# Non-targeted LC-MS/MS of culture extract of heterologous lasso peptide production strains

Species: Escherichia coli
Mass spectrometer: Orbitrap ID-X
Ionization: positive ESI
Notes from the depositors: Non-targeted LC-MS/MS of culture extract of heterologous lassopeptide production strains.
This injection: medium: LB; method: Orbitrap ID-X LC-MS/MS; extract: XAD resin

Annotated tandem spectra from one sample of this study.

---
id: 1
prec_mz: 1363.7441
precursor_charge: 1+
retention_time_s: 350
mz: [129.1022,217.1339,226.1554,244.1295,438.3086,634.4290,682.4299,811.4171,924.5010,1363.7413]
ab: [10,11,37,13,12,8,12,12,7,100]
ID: No annotation.

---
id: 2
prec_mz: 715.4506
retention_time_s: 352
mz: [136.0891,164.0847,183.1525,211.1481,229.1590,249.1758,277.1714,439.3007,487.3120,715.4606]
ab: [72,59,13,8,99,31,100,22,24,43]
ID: Unassigned.

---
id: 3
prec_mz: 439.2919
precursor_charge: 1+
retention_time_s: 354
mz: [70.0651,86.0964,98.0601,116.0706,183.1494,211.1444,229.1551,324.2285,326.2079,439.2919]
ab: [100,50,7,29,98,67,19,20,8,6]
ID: Ion C22H39N4O5+, likely [M+H]+ of C22H38N4O5; structure open. Likely class: Polypeptides. Estimated probability 0.98.
Annotated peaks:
  70.0651 C4H8N+
  86.0964 C5H12N+
  98.0601 C5H8NO+
  116.0706 C5H10NO2+
  183.1494 C10H19N2O+
  211.1444 C11H19N2O2+
  229.1551 C11H21N2O3+
  324.2285 C17H30N3O3+ (C5H9NO2 lost)
  326.2079 C16H28N3O4+ (C6H11NO lost)
  439.2919 precursor
Candidates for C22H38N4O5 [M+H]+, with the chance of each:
  CC(C)CC(N)C(=O)N1CCCC1C(=O)N1CCCC1C(=O)NC(CC(C)C)C(=O)O: 0.04
  CCC(C)C(NC(=O)C1CCCN1C(=O)C1CCCN1C(=O)C(N)CC(C)C)C(=O)O (in silico): 0.04
  CCC(C)C(N)C(=O)N1CCCC1C(=O)N1CCCC1C(=O)NC(C(=O)O)C(C)CC (in silico): 0.03
  CCC(C)C(N)C(=O)N1CCCC1C(=O)N1CCCC1C(=O)NC(CC(C)C)C(=O)O (in silico): 0.03
  not listed: 0.86

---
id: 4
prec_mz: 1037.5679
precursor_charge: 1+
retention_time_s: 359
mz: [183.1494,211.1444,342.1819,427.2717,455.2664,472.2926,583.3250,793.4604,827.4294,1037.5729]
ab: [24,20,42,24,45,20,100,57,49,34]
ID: Unknown.

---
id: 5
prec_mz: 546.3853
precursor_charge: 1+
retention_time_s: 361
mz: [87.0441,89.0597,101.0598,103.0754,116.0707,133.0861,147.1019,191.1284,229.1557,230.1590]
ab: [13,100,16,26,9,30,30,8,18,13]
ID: Ion C25H56NO11+, likely [M+NH4]+ of C25H52O11; structure open. Likely class: Organooxygen compounds. Estimated probability 0.92.
Annotated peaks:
  87.0441 C4H7O2+
  89.0597 C4H9O2+
  101.0598 C5H9O2+
  103.0754 C5H11O2+
  133.0861 C6H13O3+
  147.1019 C7H15O3+
  191.1284 C9H19O4+
